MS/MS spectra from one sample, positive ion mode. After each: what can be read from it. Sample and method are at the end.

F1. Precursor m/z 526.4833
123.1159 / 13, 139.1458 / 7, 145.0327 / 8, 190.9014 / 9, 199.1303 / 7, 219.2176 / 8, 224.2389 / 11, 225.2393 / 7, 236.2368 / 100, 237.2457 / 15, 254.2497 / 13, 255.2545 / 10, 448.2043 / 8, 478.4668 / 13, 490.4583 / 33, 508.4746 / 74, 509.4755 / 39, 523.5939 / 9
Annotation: Ion formula C32H64NO4+; adduct and structure open. Elutes at 538 s.
Peak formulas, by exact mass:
- 508.4746 = C32H62NO3+ (H2O lost)
- 490.4583 = C32H60NO2+ (2 H2O lost)
- 236.2368 = C16H30N+
- 123.1159 = C9H15+

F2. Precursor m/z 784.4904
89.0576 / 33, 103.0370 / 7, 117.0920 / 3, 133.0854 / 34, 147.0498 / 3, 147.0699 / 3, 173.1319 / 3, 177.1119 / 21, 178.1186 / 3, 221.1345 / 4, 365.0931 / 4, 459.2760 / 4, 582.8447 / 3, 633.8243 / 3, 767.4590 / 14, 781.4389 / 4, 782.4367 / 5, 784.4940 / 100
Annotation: Best structure, with high confidence: HO-PEG17-OH, OCCOCCOCCOCCOCCOCCOCCOCCOCCOCCOCCOCCOCCOCCOCCOCCOCCO (C34H70O18, [M+NH4]+). Elutes at 193 s.
Chance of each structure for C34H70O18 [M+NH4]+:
- HO-PEG17-OH, OCCOCCOCCOCCOCCOCCOCCOCCOCCOCCOCCOCCOCCOCCOCCOCCOCCO 94%
- not listed 6%
Peak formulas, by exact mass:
- 784.4940 = precursor
- 767.4590 = C34H71O18+ (NH3 lost)
- 173.1319 = C13H17+
- 133.0854 = C6H13O3+ from *CCOCCOCCO

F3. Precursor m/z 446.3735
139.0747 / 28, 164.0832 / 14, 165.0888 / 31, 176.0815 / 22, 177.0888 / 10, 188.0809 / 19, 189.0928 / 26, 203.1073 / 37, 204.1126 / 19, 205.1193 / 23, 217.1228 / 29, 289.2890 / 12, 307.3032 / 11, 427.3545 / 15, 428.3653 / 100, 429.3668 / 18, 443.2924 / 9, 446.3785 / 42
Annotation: Formula only (level 4): C27H47N3O2, [M+H]+. Elutes at 555 s.
Peak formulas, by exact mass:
- 446.3785 = precursor
- 428.3653 = C27H46N3O+ (H2O lost)
- 427.3545 = C27H45N3O+•
- 289.2890 = C21H37+
- 217.1228 = C14H17O2+
- 205.1193 = C11H15N3O+•
- 204.1126 = C11H14N3O+
- 203.1073 = C13H15O2+
- 188.0809 = C10H10N3O+
- 177.0888 = C9H11N3O+•
- 176.0815 = C9H10N3O+
- 165.0888 = C8H11N3O+•
- 164.0832 = C10H12O2+•
- 139.0747 = C8H11O2+

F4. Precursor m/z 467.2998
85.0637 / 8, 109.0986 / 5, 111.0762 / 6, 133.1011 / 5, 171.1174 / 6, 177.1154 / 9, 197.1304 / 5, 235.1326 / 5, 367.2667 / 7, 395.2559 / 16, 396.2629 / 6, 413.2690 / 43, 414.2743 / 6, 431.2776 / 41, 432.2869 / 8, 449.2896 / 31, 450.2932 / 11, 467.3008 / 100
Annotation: Ion formula C26H43O7+; adduct and structure open. Likely class: Steroids and steroid derivatives. Elutes at 230 s.
Peak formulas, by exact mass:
- 467.3008 = precursor
- 449.2896 = C26H41O6+ (H2O lost)
- 432.2869 = C26H40O5+•
- 431.2776 = C26H39O5+ (2 H2O lost)
- 413.2690 = C26H37O4+ (3 H2O lost)
- 396.2629 = C26H36O3+•
- 395.2559 = C26H35O3+ (H8O4 lost)
- 367.2667 = C18H39O7+
- 235.1326 = C14H19O3+
- 171.1174 = C13H15+
- 133.1011 = C10H13+
- 85.0637 = C5H9O+

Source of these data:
Sample origin: Homo sapiens
Mass spectrometer: maXis impact HD
Preparation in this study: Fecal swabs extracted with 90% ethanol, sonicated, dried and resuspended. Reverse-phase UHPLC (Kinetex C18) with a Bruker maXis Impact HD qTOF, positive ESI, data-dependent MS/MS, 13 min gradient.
Material: stool (fecal swab)
Method: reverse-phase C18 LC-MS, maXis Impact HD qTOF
Extract: 90% ethanol-water
Dataset: American Gut Phase 1 - Metabolomics
